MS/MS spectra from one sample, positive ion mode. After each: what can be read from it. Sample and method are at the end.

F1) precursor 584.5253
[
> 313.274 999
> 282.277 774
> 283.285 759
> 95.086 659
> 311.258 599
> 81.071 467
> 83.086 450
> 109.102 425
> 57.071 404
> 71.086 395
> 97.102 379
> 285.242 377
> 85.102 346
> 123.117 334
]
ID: Ion formula C35H70NO5+; adduct and structure open. It comes off at 8.5 min.
Annotated peaks: 313.274 C19H37O3+; 311.258 C19H35O3+; 109.102 C8H13+; 97.102 C7H13+; 95.086 C7H11+; 85.102 C6H13+; 83.086 C6H11+; 81.071 C6H9+; 71.086 C5H11+; 57.071 C4H9+

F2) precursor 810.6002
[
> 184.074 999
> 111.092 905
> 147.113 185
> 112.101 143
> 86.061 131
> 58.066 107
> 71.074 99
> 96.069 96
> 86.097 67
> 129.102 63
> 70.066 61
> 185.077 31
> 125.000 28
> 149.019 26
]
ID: Fragments are those of a phosphatidylcholine. Mass fits PC 38:4, C46H84NO8P, as [M+H]+. It comes off at 8.1 min.
Annotated peaks: 184.074 C5H15NO4P+; 86.097 C5H12N+; 86.061 C4H8NO+; 70.066 C4H8N+; 58.066 C3H8N+

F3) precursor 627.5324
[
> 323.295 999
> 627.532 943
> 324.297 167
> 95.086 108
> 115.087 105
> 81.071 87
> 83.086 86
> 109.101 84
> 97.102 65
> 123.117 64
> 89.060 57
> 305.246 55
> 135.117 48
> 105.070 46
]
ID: C39H72NaO4+; most likely C39H72O4 as [M+Na]+. No structure assigned. Likely class: Fatty Acyls. It comes off at 9.4 min.
Annotated peaks: 627.532 C39H72NaO4+ precursor; 305.246 C18H34NaO2+; 135.117 C10H15+; 109.101 C8H13+; 105.070 C8H9+; 97.102 C7H13+; 95.086 C7H11+; 83.086 C6H11+; 81.071 C6H9+
Candidates for C39H72O4 [M+Na]+, with the chance of each: 0.30 2-[(Z)-octadec-9-enoyl]oxypropyl (Z)-octadec-9-enoate, CCCCCCCCC=CCCCCCCCC(=O)OCC(C)OC(=O)CCCCCCCC=CCCCCCCCC; 0.19 3-[(Z)-octadec-9-enoyl]oxypropyl (Z)-octadec-9-enoate, CCCCCCCCC=CCCCCCCCC(=O)OCCCOC(=O)CCCCCCCC=CCCCCCCCC; 0.51 something else

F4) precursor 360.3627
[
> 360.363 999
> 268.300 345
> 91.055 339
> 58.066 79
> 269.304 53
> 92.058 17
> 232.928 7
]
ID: Ion formula C25H46N+; adduct and structure open. It comes off at 3.2 min.
Annotated peaks: 360.363 C25H46N+ precursor; 268.300 C18H38N+ (C7H8 lost); 91.055 C7H7+; 58.066 C3H8N+

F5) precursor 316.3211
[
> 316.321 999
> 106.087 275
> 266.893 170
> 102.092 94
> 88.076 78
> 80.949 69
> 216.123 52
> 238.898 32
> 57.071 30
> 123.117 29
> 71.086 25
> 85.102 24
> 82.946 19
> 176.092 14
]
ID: Ion formula C19H42NO2+; adduct and structure open. It comes off at 2.2 min.
Annotated peaks: 316.321 C19H42NO2+ precursor; 85.102 C6H13+; 71.086 C5H11+; 57.071 C4H9+

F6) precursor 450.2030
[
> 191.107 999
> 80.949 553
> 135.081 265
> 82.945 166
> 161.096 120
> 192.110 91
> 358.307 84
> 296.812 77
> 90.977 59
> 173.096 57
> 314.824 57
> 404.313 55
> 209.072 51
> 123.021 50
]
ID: Unknown. It comes off at 1.6 min.

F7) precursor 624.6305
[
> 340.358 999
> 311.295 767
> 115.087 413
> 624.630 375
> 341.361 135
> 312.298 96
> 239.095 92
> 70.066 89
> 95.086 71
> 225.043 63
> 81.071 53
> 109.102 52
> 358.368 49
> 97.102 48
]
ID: Ion formula C40H82NO3+; adduct and structure open. It comes off at 9.3 min.
Annotated peaks: 624.630 C40H82NO3+ precursor; 358.368 C22H48NO2+; 340.358 C22H46NO+; 311.295 C20H39O2+; 109.102 C8H13+; 97.102 C7H13+; 95.086 C7H11+; 81.071 C6H9+

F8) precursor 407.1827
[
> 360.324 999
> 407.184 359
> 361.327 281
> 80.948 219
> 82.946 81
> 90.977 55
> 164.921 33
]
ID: Unknown. It comes off at 1.8 min.

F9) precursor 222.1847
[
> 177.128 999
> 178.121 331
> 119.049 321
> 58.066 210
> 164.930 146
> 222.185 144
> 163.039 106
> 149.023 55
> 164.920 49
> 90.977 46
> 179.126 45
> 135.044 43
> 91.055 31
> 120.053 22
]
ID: Ion formula C14H24NO+; adduct and structure open. It comes off at 1.6 min.
Annotated peaks: 222.185 C14H24NO+ precursor; 177.128 C12H17O+ (C2H7N lost); 119.049 C8H7O+; 58.066 C3H8N+

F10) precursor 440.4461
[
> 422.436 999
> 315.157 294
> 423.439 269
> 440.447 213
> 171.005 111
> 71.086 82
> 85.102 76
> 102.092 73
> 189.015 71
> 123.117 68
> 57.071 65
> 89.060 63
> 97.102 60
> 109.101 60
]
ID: Best ion formula, uncertain: C28H58NO2+. It comes off at 6.8 min.
Annotated peaks: 440.447 C28H58NO2+ precursor; 422.436 C28H56NO+ (H2O lost); 109.101 C8H13+; 102.092 C5H12NO+; 97.102 C7H13+; 85.102 C6H13+; 71.086 C5H11+; 57.071 C4H9+

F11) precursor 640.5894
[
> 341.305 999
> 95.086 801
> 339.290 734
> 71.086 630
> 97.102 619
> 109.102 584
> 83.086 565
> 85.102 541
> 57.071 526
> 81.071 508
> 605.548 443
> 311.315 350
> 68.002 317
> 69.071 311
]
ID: Ion formula C39H78NO5+; adduct and structure open. It comes off at 9.1 min.
Annotated peaks: 341.305 C21H41O3+; 339.290 C21H39O3+; 109.102 C8H13+; 97.102 C7H13+; 95.086 C7H11+; 85.102 C6H13+; 83.086 C6H11+; 81.071 C6H9+; 71.086 C5H11+; 69.071 C5H9+; 57.071 C4H9+

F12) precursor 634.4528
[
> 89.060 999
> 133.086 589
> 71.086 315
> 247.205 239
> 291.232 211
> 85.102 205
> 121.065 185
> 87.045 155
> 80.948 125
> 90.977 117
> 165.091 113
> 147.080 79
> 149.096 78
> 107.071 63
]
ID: C33H60O10, [M+NH4]+: Nonoxynol-9 or an isomer (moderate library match). CCCCCCCCCc1ccc(OCCOCCOCCOCCOCCOCCOCCOCCOCCO)cc1. It comes off at 2.5 min.
Annotated peaks: 291.232 C19H31O2+; 247.205 C17H27O+; 165.091 C10H13O2+; 149.096 C10H13O+; 147.080 C10H11O+; 133.086 C6H13O3+; 121.065 C8H9O+; 107.071 C4H11O3+; 89.060 C4H9O2+; 87.045 C4H7O2+; 85.102 C6H13+; 71.086 C5H11+

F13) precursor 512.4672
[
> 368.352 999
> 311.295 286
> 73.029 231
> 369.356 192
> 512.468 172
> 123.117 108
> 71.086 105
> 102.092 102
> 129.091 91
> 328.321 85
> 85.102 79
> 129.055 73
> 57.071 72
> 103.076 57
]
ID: Ion formula C31H62NO4+; adduct and structure open. Likely class: Fatty Acyls. It comes off at 6.2 min.
Annotated peaks: 512.468 C31H62NO4+ precursor; 368.352 C23H46NO2+; 328.321 C20H42NO2+; 311.295 C20H39O2+; 129.091 C7H13O2+; 129.055 C6H9O3+; 103.076 C5H11O2+; 102.092 C5H12NO+; 85.102 C6H13+; 73.029 C3H5O2+; 71.086 C5H11+; 57.071 C4H9+

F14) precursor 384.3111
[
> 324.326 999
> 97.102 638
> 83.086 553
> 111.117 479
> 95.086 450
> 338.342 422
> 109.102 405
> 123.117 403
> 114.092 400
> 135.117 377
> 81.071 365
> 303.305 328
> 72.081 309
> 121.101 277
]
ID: Precursor ion composition C22H42NO4+; no structure assigned. It comes off at 5.9 min.
Annotated peaks: 135.117 C10H15+; 121.101 C9H13+; 114.092 C6H12NO+; 111.117 C8H15+; 109.102 C8H13+; 97.102 C7H13+; 95.086 C7H11+; 83.086 C6H11+; 81.071 C6H9+; 72.081 C4H10N+

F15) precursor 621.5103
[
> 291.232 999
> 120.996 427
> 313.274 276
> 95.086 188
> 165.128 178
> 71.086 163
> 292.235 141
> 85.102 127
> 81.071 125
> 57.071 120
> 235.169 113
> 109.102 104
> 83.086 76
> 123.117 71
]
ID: C38H69O6+; most likely C38H68O6 as [M+H]+. No structure assigned. It comes off at 8.3 min.
Annotated peaks: 313.274 C19H37O3+; 291.232 C19H31O2+; 235.169 C15H23O2+; 165.128 C11H17O+; 109.102 C8H13+; 95.086 C7H11+; 85.102 C6H13+; 83.086 C6H11+; 81.071 C6H9+; 71.086 C5H11+; 57.071 C4H9+

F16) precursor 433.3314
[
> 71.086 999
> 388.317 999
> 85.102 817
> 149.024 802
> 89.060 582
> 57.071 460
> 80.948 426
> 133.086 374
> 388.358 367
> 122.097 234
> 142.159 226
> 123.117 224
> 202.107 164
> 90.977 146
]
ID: Ion formula C27H45O4+; adduct and structure open. It comes off at 7.0 min.
Annotated peaks: 149.024 C8H5O3+; 85.102 C6H13+; 71.086 C5H11+; 57.071 C4H9+
Candidates for C27H44O4 [M+H]+, with the chance of each: 0.06 CC(CC(=O)OCC=CCO)C1CCC2C3CCC4CC(O)CCC4(C)C3CCC12C; 0.05 Isolithocholic acid, acetate-methyl ester, COC(=O)CCC(C)C1CCC2C3CCC4CC(OC(C)=O)CCC4(C)C3CCC12C; 0.04 CCC(C)C1CCC2C3C(OC(C)=O)CC4CC(OC(C)=O)CCC4(C)C3CCC12C; 0.85 something else

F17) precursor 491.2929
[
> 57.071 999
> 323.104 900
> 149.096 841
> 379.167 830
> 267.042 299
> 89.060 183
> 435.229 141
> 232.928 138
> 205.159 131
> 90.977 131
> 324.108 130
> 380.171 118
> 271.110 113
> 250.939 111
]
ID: C28H44O5P+; most likely C28H43O5P as [M+H]+. No structure assigned. It comes off at 3.3 min.
Annotated peaks: 435.229 C24H36O5P+ (C4H8 lost); 379.167 C20H28O5P+; 323.104 C16H20O5P+; 271.110 C13H20O4P+; 267.042 C12H12O5P+; 205.159 C14H21O+; 149.096 C10H13O+; 57.071 C4H9+

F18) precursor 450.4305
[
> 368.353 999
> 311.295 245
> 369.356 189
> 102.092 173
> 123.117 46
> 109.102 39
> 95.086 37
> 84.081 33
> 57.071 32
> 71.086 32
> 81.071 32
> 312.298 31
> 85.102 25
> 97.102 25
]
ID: Ion formula C29H56NO2+; adduct and structure open. It comes off at 7.9 min.
Annotated peaks: 368.353 C23H46NO2+ (C6H10 lost); 311.295 C20H39O2+; 102.092 C5H12NO+

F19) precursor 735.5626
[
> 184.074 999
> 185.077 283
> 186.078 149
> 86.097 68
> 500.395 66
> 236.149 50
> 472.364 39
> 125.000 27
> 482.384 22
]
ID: Unknown. It comes off at 7.9 min.

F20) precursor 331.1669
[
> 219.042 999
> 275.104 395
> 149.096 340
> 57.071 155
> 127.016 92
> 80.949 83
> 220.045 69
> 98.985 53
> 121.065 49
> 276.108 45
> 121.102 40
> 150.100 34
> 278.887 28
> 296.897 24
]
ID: C16H28O5P+; most likely C16H27O5P as [M+H]+. No structure assigned. Likely class: Organic phosphoric acids and derivatives. It comes off at 2.2 min.
Annotated peaks: 275.104 C12H20O5P+ (C4H8 lost); 219.042 C8H12O5P+; 149.096 C10H13O+; 127.016 C2H8O4P+; 121.102 C9H13+; 121.065 C8H9O+; 98.985 H4O4P+; 57.071 C4H9+
Candidates for C16H27O5P [M+H]+, with the chance of each: 0.50 (3,5-ditert-butyl-4-hydroxyphenyl) dimethyl phosphate, COP(=O)(OC)Oc1cc(C(C)(C)C)c(O)c(C(C)(C)C)c1; 0.50 something else

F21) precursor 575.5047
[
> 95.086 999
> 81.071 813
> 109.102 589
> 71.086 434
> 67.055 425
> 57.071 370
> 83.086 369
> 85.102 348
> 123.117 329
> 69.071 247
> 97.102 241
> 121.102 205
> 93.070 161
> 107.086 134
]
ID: Ion formula C37H67O4+; adduct and structure open. It comes off at 8.5 min.
Annotated peaks: 121.102 C9H13+; 109.102 C8H13+; 107.086 C8H11+; 97.102 C7H13+; 95.086 C7H11+; 93.070 C7H9+; 85.102 C6H13+; 83.086 C6H11+; 81.071 C6H9+; 71.086 C5H11+; 69.071 C5H9+; 67.055 C5H7+; 57.071 C4H9+

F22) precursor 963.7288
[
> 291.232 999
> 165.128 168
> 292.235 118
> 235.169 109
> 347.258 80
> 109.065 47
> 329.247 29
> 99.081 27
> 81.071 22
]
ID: Unknown. It comes off at 9.7 min.

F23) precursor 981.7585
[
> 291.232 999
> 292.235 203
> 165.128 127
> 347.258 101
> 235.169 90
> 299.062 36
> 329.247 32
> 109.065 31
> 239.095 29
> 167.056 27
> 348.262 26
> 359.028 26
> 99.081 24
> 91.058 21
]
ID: Not annotated. It comes off at 9.5 min.

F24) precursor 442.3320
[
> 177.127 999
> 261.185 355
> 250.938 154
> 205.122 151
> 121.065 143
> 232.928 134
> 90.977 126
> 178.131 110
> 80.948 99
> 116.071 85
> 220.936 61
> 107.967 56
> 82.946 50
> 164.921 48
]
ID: C28H44NO3+; most likely C28H40O3 as [M+NH4]+. No structure assigned. It comes off at 3.8 min.
Annotated peaks: 261.185 C17H25O2+; 205.122 C13H17O2+; 177.127 C12H17O+; 121.065 C8H9O+

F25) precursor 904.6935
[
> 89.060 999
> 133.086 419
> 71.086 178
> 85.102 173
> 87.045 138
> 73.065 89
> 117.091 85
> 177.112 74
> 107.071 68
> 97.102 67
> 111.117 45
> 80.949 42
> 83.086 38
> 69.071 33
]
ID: C46H98NO15+; most likely C46H94O15 as [M+NH4]+. No structure assigned. Likely class: Organooxygen compounds. It comes off at 6.6 min.
Annotated peaks: 177.112 C8H17O4+; 133.086 C6H13O3+; 117.091 C6H13O2+; 111.117 C8H15+; 107.071 C4H11O3+; 97.102 C7H13+; 89.060 C4H9O2+; 87.045 C4H7O2+; 85.102 C6H13+; 73.065 C4H9O+; 71.086 C5H11+
Candidates for C46H94O15 [M+NH4]+, with the chance of each: 0.49 CCCCCCCCCCCCCCCCCCOCCOCCOCCOCCOCCOCCOCCOCCOCCOCCOCCOCCOCCOCCO; 0.51 something else

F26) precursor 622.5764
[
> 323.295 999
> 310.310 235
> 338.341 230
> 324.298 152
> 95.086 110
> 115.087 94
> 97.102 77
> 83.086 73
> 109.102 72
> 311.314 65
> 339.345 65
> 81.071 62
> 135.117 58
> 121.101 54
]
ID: Ion formula C39H76NO4+; adduct and structure open. It comes off at 9.6 min.
Annotated peaks: 323.295 C21H39O2+; 310.310 C20H40NO+; 135.117 C10H15+; 121.101 C9H13+; 109.102 C8H13+; 97.102 C7H13+; 95.086 C7H11+; 83.086 C6H11+; 81.071 C6H9+

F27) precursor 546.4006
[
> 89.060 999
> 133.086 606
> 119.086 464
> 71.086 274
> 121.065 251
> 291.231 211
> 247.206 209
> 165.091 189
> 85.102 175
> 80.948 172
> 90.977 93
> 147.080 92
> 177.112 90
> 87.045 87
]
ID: C29H56NO8+; most likely C29H52O8 as [M+NH4]+. No structure assigned. It comes off at 2.6 min.
Annotated peaks: 247.206 C17H27O+; 165.091 C10H13O2+; 147.080 C10H11O+; 121.065 C8H9O+; 119.086 C9H11+; 87.045 C4H7O2+; 85.102 C6H13+; 71.086 C5H11+
Candidates for C29H52O8 [M+NH4]+, with the chance of each: 0.49 CCCCCCCCCc1ccc(OCCOCCOCCOCCOCCOCCOCCO)cc1; 0.06 CCCCCCC(C)(C)c1ccc(OCCOCCOCCOCCOCCOCCOCCO)cc1; 0.05 CCC(C)CCC(CC)c1ccc(OCCOCCOCCOCCOCCOCCOCCO)cc1; 0.03 CC(C)CCCCCCc1ccc(OCCOCCOCCOCCOCCOCCOCCO)cc1; 0.37 something else

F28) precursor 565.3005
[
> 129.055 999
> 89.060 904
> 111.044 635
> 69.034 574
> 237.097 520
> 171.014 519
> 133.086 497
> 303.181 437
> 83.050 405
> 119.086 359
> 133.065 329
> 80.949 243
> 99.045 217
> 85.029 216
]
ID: Ion formula C30H45O10+; adduct and structure open. It comes off at 6.1 min.
Annotated peaks: 303.181 C15H27O6+; 237.097 C9H17O7+; 171.014 C3H7O8+; 133.086 C6H13O3+; 133.065 C9H9O+; 129.055 C6H9O3+; 119.086 C9H11+; 111.044 C6H7O2+; 99.045 C5H7O2+; 89.060 C4H9O2+; 85.029 C4H5O2+; 83.050 C5H7O+; 69.034 C4H5O+

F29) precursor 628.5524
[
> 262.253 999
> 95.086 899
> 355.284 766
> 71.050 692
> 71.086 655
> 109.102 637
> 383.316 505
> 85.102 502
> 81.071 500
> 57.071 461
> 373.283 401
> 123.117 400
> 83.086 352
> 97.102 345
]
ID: Ion formula C37H74NO6+; adduct and structure open. It comes off at 9.0 min.
Annotated peaks: 383.316 C23H43O4+; 355.284 C21H39O4+; 262.253 C18H32N+; 109.102 C8H13+; 97.102 C7H13+; 95.086 C7H11+; 85.102 C6H13+; 83.086 C6H11+; 81.071 C6H9+; 71.086 C5H11+; 71.050 C4H7O+; 57.071 C4H9+

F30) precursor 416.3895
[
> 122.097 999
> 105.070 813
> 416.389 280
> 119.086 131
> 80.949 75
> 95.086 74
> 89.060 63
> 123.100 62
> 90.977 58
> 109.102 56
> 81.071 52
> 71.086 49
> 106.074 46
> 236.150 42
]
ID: C28H50NO+; most likely C28H49NO as [M+H]+. No structure assigned. Likely class: Fatty Acyls. It comes off at 7.5 min.
Annotated peaks: 416.389 C28H50NO+ precursor; 122.097 C8H12N+; 119.086 C9H11+; 109.102 C8H13+; 105.070 C8H9+; 95.086 C7H11+; 81.071 C6H9+; 71.086 C5H11+
Candidates for C28H49NO [M+H]+, with the chance of each: 0.17 CCCCCCCCCCCCCCCCCCCC(=O)NCCc1ccccc1 (in silico); 0.83 something else

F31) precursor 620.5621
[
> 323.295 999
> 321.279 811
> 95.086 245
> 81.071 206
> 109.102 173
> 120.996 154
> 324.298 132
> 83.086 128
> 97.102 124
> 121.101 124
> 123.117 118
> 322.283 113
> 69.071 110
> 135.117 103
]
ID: C39H74NO4+; most likely C39H70O4 as [M+NH4]+. No structure assigned. It comes off at 9.0 min.
Annotated peaks: 323.295 C21H39O2+; 321.279 C21H37O2+; 135.117 C10H15+; 121.101 C9H13+; 109.102 C8H13+; 97.102 C7H13+; 95.086 C7H11+; 83.086 C6H11+; 81.071 C6H9+; 69.071 C5H9+
Candidates for C39H70O4 [M+NH4]+, with the chance of each: 0.14 CCCCCC=CCC=CCCCCCCCC(=O)OCCCOC(=O)CCCCCCCC=CCCCCCCCC; 0.11 CCCCCC=CCC=CCCCCCCCC(=O)OC(C)COC(=O)CCCCCCCC=CCCCCCCCC (in silico); 0.75 something else

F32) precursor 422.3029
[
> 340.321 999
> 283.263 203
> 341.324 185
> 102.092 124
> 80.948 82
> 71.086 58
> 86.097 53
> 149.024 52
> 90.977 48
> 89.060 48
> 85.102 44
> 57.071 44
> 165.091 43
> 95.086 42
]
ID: Ion formula C23H45KNO3+; adduct and structure open. Another ion of the same compound would help confirm this. It comes off at 6.9 min.
Annotated peaks: 340.321 C21H42NO2+ (C2H3KO lost); 283.263 C18H35O2+; 165.091 C10H13O2+; 102.092 C5H12NO+; 95.086 C7H11+; 86.097 C5H12N+; 85.102 C6H13+; 71.086 C5H11+; 57.071 C4H9+

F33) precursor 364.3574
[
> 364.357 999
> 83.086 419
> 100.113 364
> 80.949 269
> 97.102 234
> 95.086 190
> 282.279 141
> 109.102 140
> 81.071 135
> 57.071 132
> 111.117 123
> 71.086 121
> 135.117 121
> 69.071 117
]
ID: Ion formula C24H46NO+; adduct and structure open. It comes off at 6.5 min.
Annotated peaks: 364.357 C24H46NO+ precursor; 282.279 C18H36NO+ (C6H10 lost); 135.117 C10H15+; 111.117 C8H15+; 109.102 C8H13+; 100.113 C6H14N+; 97.102 C7H13+; 95.086 C7H11+; 83.086 C6H11+; 81.071 C6H9+; 71.086 C5H11+; 69.071 C5H9+; 57.071 C4H9+

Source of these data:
Source: Mus musculus
MS platform: Q Exactive Plus
Treatment: acetamiprid
Strain: Neuro-2a
Material: cells
Data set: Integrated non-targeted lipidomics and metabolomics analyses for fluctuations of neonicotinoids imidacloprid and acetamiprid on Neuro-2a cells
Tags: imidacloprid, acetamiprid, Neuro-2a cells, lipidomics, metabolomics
